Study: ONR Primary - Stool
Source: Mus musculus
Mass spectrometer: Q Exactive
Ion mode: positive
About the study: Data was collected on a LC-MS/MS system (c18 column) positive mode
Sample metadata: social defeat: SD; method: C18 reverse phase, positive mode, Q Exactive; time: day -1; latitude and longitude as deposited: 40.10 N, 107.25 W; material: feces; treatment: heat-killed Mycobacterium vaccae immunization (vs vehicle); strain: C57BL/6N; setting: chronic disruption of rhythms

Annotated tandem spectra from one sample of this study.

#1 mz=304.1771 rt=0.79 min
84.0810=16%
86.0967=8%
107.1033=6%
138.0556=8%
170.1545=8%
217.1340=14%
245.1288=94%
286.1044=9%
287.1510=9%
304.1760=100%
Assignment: Likely formula C15H21N5O2 ([M+H]+, ion C15H22N5O2+). (p = 0.92).
Possible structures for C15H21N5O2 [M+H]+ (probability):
0.35 N=C(N)NCCCC1NC(=O)C(Cc2ccccc2)NC1=O
0.65 other
Peak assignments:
84.0810 C5H10N+
86.0967 C5H12N+
138.0556 C7H8NO2+
217.1340 C13H17N2O+ loss of C2H5N3O
245.1288 C14H17N2O2+ loss of CH5N3
287.1510 C15H19N4O2+ loss of NH3
304.1760 precursor

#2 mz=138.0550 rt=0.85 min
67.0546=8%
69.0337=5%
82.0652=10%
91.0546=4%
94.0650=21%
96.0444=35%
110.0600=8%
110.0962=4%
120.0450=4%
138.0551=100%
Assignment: Composition C7H8NO2+; not identified further. (p = 1.00).
Peak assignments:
67.0546 C5H7+ loss of C2HNO2
69.0337 C4H5O+ loss of C3H3NO
82.0652 C5H8N+ loss of C2O2
94.0650 C6H8N+ loss of CO2
96.0444 C5H6NO+ loss of C2H2O
110.0600 C6H8NO+ loss of CO
120.0450 C7H6NO+ loss of H2O
138.0551 precursor

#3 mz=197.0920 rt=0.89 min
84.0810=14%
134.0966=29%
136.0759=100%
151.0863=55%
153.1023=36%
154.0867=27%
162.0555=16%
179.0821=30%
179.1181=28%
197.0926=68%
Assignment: Composition C9H13N2O3+; not identified further. (p = 1.00).
Peak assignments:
84.0810 C5H10N+
136.0759 C8H10NO+ loss of CH3NO2
151.0863 C8H11N2O+ loss of CH2O2
153.1023 C8H13N2O+ loss of CO2
154.0867 C8H12NO2+ loss of HNCO
162.0555 C9H8NO2+ loss of H2O + NH3
179.0821 C9H11N2O2+ loss of H2O
197.0926 precursor

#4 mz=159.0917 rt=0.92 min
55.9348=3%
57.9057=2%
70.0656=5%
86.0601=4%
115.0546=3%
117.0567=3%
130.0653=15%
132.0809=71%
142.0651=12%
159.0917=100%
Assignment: Likely formula C10H10N2 ([M+H]+, ion C10H11N2+). (p = 0.81).
Possible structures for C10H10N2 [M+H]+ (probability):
0.15 1,2,3,4-tetrahydropyrrolo[2,3-b]indole, c1ccc2c3c([nH]c2c1)NCC3
0.85 other
Peak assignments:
70.0656 C4H8N+ loss of C6H3N
130.0653 C9H8N+ loss of CH3N
132.0809 C9H10N+ loss of HCN
142.0651 C10H8N+ loss of NH3
159.0917 precursor

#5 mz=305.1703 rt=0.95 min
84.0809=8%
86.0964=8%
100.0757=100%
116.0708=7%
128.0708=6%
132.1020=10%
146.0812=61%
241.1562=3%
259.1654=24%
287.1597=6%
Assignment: Likely formula C13H24N2O6 ([M+H]+, ion C13H25N2O6+). (p = 1.00).
Possible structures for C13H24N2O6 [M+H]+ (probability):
0.05 CCC(C)C(NC(=O)C(NC(C)C(=O)O)C(C)O)C(=O)O (in silico)
0.05 CCC(C)C(NC(=O)C(C)NC(C(=O)O)C(C)O)C(=O)O (in silico)
0.90 other
Peak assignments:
84.0809 C5H10N+
86.0964 C5H12N+
100.0757 C5H10NO+
116.0708 C5H10NO2+
128.0708 C6H10NO2+
132.1020 C6H14NO2+
146.0812 C6H12NO3+
259.1654 C12H23N2O4+ loss of CH2O2
287.1597 C13H23N2O5+ loss of H2O

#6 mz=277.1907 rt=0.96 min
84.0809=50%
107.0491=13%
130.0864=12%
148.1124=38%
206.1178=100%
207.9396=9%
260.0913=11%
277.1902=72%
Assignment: Best ion formula, uncertain: C16H25N2O2+. This ion alone may not settle the call. (p = 0.51).
Peak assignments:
84.0809 C5H10N+
107.0491 C7H7O+
130.0864 C6H12NO2+
148.1124 C10H14N+
206.1178 C12H16NO2+ loss of C4H9N
277.1902 precursor

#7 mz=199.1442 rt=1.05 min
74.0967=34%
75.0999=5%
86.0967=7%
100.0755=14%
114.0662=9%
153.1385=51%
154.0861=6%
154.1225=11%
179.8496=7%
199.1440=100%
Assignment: Composition C10H19N2O2+; not identified further. (p = 0.95).
Peak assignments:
74.0967 C4H12N+
86.0967 C5H12N+
100.0755 C5H10NO+ loss of C5H9NO
153.1385 C9H17N2+ loss of CH2O2
154.0861 C8H12NO2+ loss of C2H7N
154.1225 C9H16NO+ loss of CH3NO
199.1440 precursor

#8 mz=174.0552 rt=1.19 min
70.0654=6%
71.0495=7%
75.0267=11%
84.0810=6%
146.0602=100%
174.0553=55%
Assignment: Likely formula C10H7NO2 ([M+H]+, ion C10H8NO2+). (p = 0.92).
Possible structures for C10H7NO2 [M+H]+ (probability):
0.41 2-quinolinecarboxylic acid, O=C(O)c1ccc2ccccc2n1
0.59 other
Peak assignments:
146.0602 C9H8NO+ loss of CO
174.0553 precursor

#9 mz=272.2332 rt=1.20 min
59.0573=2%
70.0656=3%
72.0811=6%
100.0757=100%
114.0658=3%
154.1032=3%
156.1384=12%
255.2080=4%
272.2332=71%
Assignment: Best ion formula, uncertain: C14H30N3O2+. (p = 0.74).
Peak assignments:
72.0811 C4H10N+
100.0757 C5H10NO+
156.1384 C9H18NO+
272.2332 precursor

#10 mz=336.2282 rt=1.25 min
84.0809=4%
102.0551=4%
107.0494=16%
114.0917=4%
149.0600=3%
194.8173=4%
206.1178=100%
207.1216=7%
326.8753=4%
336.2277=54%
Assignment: Likely formula C18H29N3O3 ([M+H]+, ion C18H30N3O3+). Class: Phenols. (p = 0.97).
Possible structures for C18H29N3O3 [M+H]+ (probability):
0.22 CC(=O)NCCCCNCCCNC(=O)CCc1ccc(O)cc1 (in silico)
0.78 other
Peak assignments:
84.0809 C5H10N+
107.0494 C7H7O+
206.1178 C12H16NO2+
336.2277 precursor

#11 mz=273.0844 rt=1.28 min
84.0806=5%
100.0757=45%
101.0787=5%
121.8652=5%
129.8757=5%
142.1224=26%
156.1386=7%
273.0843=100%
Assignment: Composition C12H14N2NaO4+; not identified further. This ion alone may not settle the call. (p = 0.94).
Peak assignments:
84.0806 C5H10N+
100.0757 C5H10NO+
273.0843 precursor

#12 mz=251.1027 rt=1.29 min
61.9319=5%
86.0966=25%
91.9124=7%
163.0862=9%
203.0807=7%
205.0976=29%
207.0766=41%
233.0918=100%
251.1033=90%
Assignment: Composition C12H15N2O4+; not identified further. (p = 0.96).
Peak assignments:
163.0862 C9H11N2O+ loss of C3H4O3
203.0807 C11H11N2O2+ loss of CH4O2
205.0976 C11H13N2O2+ loss of CH2O2
207.0766 C10H11N2O3+ loss of C2H4O
233.0918 C12H13N2O3+ loss of H2O
251.1033 precursor

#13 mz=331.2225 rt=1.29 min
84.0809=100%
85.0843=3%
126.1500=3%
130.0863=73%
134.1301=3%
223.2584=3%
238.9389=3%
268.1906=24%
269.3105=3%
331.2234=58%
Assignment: Likely formula C16H30N2O5 ([M+H]+, ion C16H31N2O5+). (p = 0.96).
Possible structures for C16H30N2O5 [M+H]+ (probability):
0.12 NC(CCCCNC(=O)CCCCCCCCC(=O)O)C(=O)O (in silico)
0.07 NCCCCC(NC(=O)CCCCCCCCC(=O)O)C(=O)O (in silico)
0.81 other
Peak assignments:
84.0809 C5H10N+
130.0863 C6H12NO2+
268.1906 C15H26NO3+ loss of CH5NO2
331.2234 precursor

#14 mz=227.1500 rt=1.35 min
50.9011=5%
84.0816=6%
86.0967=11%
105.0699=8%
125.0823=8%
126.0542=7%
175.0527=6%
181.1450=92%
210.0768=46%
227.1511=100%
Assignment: Likely formula C10H18N4O2 ([M+H]+, ion C10H19N4O2+). (p = 0.95).
Possible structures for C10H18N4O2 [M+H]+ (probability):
0.32 CC(C)CC(NCc1cn(C)nn1)C(=O)O
0.03 CC(C)CC(NCc1ncnn1C)C(=O)O
0.65 other
Peak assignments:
84.0816 C5H10N+
86.0967 C5H12N+
105.0699 C8H9+
125.0823 C5H9N4+
126.0542 C6H8NO2+
181.1450 C9H17N4+ loss of CH2O2
227.1511 precursor

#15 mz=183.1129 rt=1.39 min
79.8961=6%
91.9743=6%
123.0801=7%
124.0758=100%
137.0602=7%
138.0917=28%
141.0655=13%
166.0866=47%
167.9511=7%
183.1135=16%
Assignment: Composition C9H15N2O2+; not identified further. (p = 1.00).
Peak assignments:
123.0801 C8H11O+ loss of CH4N2O
124.0758 C7H10NO+ loss of C2H5NO
137.0602 C8H9O2+ loss of CH6N2
138.0917 C8H12NO+ loss of CH3NO
141.0655 C6H9N2O2+ loss of C3H6
166.0866 C9H12NO2+ loss of NH3
183.1135 precursor

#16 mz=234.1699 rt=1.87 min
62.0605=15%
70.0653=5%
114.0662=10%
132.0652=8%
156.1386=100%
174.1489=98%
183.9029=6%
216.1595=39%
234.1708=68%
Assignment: Likely formula C11H23NO4 ([M+H]+, ion C11H24NO4+). (p = 0.98).
Possible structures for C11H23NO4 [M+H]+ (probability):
0.10 CCCCCC(O)C(CC(=O)O)NCCO (in silico)
0.90 other
Peak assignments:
62.0605 C2H8NO+
70.0653 C4H8N+
132.0652 C5H10NO3+
156.1386 C9H18NO+ loss of C2H6O3
174.1489 C9H20NO2+ loss of C2H4O2
216.1595 C11H22NO3+ loss of H2O
234.1708 precursor

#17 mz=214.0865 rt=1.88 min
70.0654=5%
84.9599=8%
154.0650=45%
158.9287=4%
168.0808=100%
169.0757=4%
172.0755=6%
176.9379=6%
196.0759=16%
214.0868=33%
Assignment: Composition C13H12NO2+; not identified further. (p = 0.99).
Peak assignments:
154.0650 C11H8N+ loss of C2H4O2
168.0808 C12H10N+ loss of CH2O2
172.0755 C11H10NO+ loss of C2H2O
196.0759 C13H10NO+ loss of H2O
214.0868 precursor

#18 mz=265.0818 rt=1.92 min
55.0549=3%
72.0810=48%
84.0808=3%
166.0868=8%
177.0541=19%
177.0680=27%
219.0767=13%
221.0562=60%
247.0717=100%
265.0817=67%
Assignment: Best ion formula, uncertain: C12H13N2O5+. (p = 0.64).
Peak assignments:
166.0868 C9H12NO2+ loss of C3HNO3
177.0541 C10H9O3+ loss of C2H4N2O2
219.0767 C11H11N2O3+ loss of CH2O2
221.0562 C10H9N2O4+ loss of C2H4O
247.0717 C12H11N2O4+ loss of H2O
265.0817 precursor

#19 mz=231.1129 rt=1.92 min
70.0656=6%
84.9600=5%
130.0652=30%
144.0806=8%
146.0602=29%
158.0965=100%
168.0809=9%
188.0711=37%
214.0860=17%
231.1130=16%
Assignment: C13H14N2O2, seen as [M+H]+. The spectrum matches Tetrahydroharman-3-carboxylic acid, CC1NC(C(=O)O)Cc2c1[nH]c1ccccc21 (MSI level 2).
Peak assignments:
130.0652 C9H8N+ indolylmethyl (quinolinium)
144.0806 C10H10N+ loss of C3H5NO2
146.0602 C9H8NO+ loss of C4H7NO
158.0965 C11H12N+ loss of C2H3NO2
168.0809 C12H10N+ loss of CH5NO2
188.0711 C11H10NO2+ loss of C2H5N
214.0860 C13H12NO2+ loss of NH3
231.1130 precursor

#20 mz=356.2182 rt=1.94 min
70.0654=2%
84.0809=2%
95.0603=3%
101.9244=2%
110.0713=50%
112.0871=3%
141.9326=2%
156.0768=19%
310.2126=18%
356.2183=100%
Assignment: Likely formula C17H29N3O5 ([M+H]+, ion C17H30N3O5+). (p = 0.86).
Peak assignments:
84.0809 C5H10N+
95.0603 C5H7N2+
110.0713 C5H8N3+
112.0871 C5H10N3+
156.0768 C6H10N3O2+
310.2126 C16H28N3O3+ loss of CH2O2
356.2183 precursor

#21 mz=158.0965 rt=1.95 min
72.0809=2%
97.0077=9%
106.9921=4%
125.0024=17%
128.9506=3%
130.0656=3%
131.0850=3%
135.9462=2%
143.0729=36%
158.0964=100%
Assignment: Composition C11H12N+; not identified further. Possibly formed in the source. (p = 0.95).
Peak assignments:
130.0656 C9H8N+ loss of C2H4
131.0850 C10H11+ loss of HCN
143.0729 C10H9N+•
158.0964 precursor

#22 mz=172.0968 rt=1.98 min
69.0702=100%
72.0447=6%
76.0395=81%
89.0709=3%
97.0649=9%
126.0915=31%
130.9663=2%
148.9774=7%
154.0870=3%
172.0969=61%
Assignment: Composition C8H14NO3+; not identified further. (p = 1.00).
Peak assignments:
69.0702 C5H9+
72.0447 C3H6NO+
76.0395 C2H6NO2+ loss of C6H8O
97.0649 C6H9O+ loss of C2H5NO2
126.0915 C7H12NO+ loss of CH2O2
172.0969 precursor

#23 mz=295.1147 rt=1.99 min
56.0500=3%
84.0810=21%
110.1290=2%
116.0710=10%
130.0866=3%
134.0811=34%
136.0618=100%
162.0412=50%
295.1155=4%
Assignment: Likely formula C11H14N6O4 ([M+H]+, ion C11H15N6O4+). (p = 0.99).
Possible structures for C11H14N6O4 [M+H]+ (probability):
0.21 COC(=O)C(NC(=O)Nc1ncnc2nc[nH]c12)C(C)O (in silico)
0.79 other
Peak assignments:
84.0810 C5H10N+
116.0710 C5H10NO2+
134.0811 C5H12NO3+
136.0618 C5H6N5+
162.0412 C6H4N5O+
295.1155 precursor

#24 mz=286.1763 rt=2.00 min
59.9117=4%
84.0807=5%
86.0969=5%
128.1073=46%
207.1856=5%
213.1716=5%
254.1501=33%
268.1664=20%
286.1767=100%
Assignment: Composition C13H24N3O4+; not identified further. (p = 0.98).
Peak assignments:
84.0807 C5H10N+
86.0969 C5H12N+
128.1073 C7H14NO+
254.1501 C12H20N3O3+ loss of CH4O
268.1664 C13H22N3O3+ loss of H2O
286.1767 precursor

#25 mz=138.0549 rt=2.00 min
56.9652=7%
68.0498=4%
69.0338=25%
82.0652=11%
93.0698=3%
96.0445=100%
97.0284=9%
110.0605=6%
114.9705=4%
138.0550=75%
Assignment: Composition C7H8NO2+; not identified further. (p = 1.00).
Peak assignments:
69.0338 C4H5O+ loss of C3H3NO
82.0652 C5H8N+ loss of C2O2
96.0445 C5H6NO+ loss of C2H2O
97.0284 C5H5O2+ loss of C2H3N
110.0605 C6H8NO+ loss of CO
138.0550 precursor

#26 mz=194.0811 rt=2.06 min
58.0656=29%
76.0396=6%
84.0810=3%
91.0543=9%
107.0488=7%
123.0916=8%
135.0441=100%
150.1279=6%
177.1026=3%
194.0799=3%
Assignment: Composition C10H12NO3+; not identified further. (p = 0.99).
Possible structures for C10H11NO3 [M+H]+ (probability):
0.17 Phenylacetylglycine, O=C(O)CNC(=O)Cc1ccccc1
0.83 other
Peak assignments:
58.0656 C3H8N+
76.0396 C2H6NO2+
91.0543 C7H7+
107.0488 C7H7O+ loss of C3H5NO2
135.0441 C8H7O2+ loss of C2H5NO
194.0799 precursor

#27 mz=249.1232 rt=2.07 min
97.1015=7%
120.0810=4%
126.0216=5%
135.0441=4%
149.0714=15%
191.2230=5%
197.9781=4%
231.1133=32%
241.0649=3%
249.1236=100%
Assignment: Best ion formula, uncertain: C13H17N2O3+. (p = 0.71).
Peak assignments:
97.1015 C7H13+
120.0810 C8H10N+
135.0441 C8H7O2+
149.0714 C8H9N2O+
231.1133 C13H15N2O2+ loss of H2O
249.1236 precursor

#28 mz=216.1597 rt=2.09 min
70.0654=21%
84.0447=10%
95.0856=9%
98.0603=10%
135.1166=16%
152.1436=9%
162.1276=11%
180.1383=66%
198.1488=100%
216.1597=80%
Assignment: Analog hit: swainsonine | OC1CN2CCCC(O)C2C1O | [M+H]+ | delta +42.0470 | +C3H6. Likely C11H21NO3, observed as [M+H]+. The formula is firmer than the structure.
Peak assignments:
70.0654 C4H8N+
135.1166 C10H15+ loss of CH7NO3
152.1436 C10H18N+ loss of CH2O2 + H2O
162.1276 C11H16N+ loss of 3 H2O
180.1383 C11H18NO+ loss of 2 H2O
198.1488 C11H20NO2+ loss of H2O
216.1597 precursor

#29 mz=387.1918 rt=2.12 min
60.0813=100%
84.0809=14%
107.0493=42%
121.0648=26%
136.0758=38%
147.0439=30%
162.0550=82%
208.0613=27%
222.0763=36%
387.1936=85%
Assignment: Likely formula C21H27N2O5 ([M]+, ion C21H27N2O5+). Class: Carboxylic acids and derivatives. (p = 0.91).
Possible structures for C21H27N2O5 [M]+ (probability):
0.22 C[N+](C)(C)C(Cc1ccc(O)cc1)C(=O)NC(Cc1ccc(O)cc1)C(=O)O (in silico)
0.78 other
Peak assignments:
60.0813 C3H10N+
84.0809 C5H10N+
107.0493 C7H7O+
121.0648 C8H9O+
136.0758 C8H10NO+
147.0439 C9H7O2+
162.0550 C9H8NO2+
208.0613 C10H10NO4+
222.0763 C11H12NO4+
387.1936 precursor

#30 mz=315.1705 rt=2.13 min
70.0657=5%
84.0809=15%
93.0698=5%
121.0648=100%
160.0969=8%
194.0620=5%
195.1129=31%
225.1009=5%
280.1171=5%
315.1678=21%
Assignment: Composition C18H23N2O3+; not identified further. (p = 0.97).
Peak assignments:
70.0657 C4H8N+
84.0809 C5H10N+
93.0698 C7H9+
121.0648 C8H9O+
160.0969 C7H14NO3+
195.1129 C10H15N2O2+
315.1678 precursor

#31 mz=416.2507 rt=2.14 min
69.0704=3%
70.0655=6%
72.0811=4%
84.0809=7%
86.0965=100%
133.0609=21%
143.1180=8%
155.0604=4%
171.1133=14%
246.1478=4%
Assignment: Likely formula C18H33N5O6 ([M+H]+, ion C18H34N5O6+). (p = 0.95).
Peak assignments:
70.0655 C4H8N+
84.0809 C5H10N+
86.0965 C5H12N+
133.0609 C4H9N2O3+
143.1180 C7H15N2O+
171.1133 C8H15N2O2+

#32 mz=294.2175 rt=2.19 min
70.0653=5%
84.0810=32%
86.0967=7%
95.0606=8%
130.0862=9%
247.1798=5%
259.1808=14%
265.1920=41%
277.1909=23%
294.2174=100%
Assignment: Best ion formula, uncertain: C16H28N3O2+. (p = 0.73).
Peak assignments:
70.0653 C4H8N+
84.0810 C5H10N+
86.0967 C5H12N+
95.0606 C5H7N2+
130.0862 C6H12NO2+
247.1798 C15H23N2O+ loss of CH5NO
259.1808 C16H23N2O+ loss of H2O + NH3
265.1920 C15H25N2O2+ loss of CH3N
277.1909 C16H25N2O2+ loss of NH3
294.2174 precursor

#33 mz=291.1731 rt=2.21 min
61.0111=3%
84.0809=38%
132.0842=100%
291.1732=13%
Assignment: Likely formula C13H26N2O3S ([M+H]+, ion C13H27N2O3S+). (p = 1.00).
Peak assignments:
84.0809 C5H10N+
132.0842 C6H14NS+
291.1732 precursor

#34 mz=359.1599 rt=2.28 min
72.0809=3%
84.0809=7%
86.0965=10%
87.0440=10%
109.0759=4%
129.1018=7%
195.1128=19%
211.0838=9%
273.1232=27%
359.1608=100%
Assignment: Best formula C19H22N2O5 as [M+H]+; not identified further.
Peak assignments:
72.0809 C4H10N+
84.0809 C5H10N+
86.0965 C5H12N+
87.0440 C4H7O2+
109.0759 C6H9N2+
129.1018 C6H13N2O+
195.1128 C10H15N2O2+
211.0838 C10H13NO4+•
273.1232 C15H17N2O3+ loss of C4H6O2
359.1608 precursor

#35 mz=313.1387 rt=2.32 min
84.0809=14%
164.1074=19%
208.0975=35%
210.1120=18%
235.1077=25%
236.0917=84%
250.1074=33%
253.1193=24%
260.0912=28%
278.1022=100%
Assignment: Composition C14H21N2O6+; not identified further. (p = 0.99).
Peak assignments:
84.0809 C5H10N+
164.1074 C10H14NO+
208.0975 C11H14NO3+
210.1120 C11H16NO3+
235.1077 C12H15N2O3+ loss of C2H6O3
236.0917 C12H14NO4+ loss of C2H7NO2
250.1074 C13H16NO4+ loss of CH5NO2
253.1193 C12H17N2O4+ loss of C2H4O2
260.0912 C14H14NO4+ loss of 2 H2O + NH3
278.1022 C14H16NO5+ loss of H2O + NH3

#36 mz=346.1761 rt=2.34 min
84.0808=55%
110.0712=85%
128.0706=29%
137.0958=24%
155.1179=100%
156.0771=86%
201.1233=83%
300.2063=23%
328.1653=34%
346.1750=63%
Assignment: Best ion formula, uncertain: C18H24N3O4+. (p = 0.70).
Possible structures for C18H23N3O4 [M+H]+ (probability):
0.16 CC(=O)NC(CCCCNCC(=O)c1c[nH]c2ccccc12)C(=O)O (in silico)
0.84 other
Peak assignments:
84.0808 C5H10N+
110.0712 C5H8N3+
128.0706 C6H10NO2+
137.0958 C9H13O+
155.1179 C8H15N2O+
156.0771 C6H10N3O2+
201.1233 C9H17N2O3+
328.1653 C18H22N3O3+ loss of H2O
346.1750 precursor

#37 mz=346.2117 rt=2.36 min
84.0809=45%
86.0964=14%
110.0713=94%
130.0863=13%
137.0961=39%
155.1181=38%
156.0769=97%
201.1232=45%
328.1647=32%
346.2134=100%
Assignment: Best ion formula, uncertain: C19H28N3O3+. (p = 0.55).
Peak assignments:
84.0809 C5H10N+
86.0964 C5H12N+
110.0713 C5H8N3+
130.0863 C6H12NO2+
137.0961 C9H13O+
155.1181 C8H15N2O+
156.0769 C6H10N3O2+
201.1232 C9H17N2O3+
346.2134 precursor

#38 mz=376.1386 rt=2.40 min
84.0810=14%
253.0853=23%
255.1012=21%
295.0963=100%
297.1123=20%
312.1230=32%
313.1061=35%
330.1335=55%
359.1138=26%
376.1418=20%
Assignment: Composition C19H22NO7+; not identified further. (p = 0.98).
Peak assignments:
84.0810 C5H10N+
253.0853 C16H13O3+
255.1012 C16H15O3+
295.0963 C18H15O4+ loss of CH7NO3
297.1123 C18H17O4+ loss of CH5NO3
312.1230 C18H18NO4+ loss of CH2O2 + H2O
313.1061 C18H17O5+ loss of CH5NO2
330.1335 C18H20NO5+ loss of CH2O2
359.1138 C19H19O7+ loss of NH3
376.1418 precursor
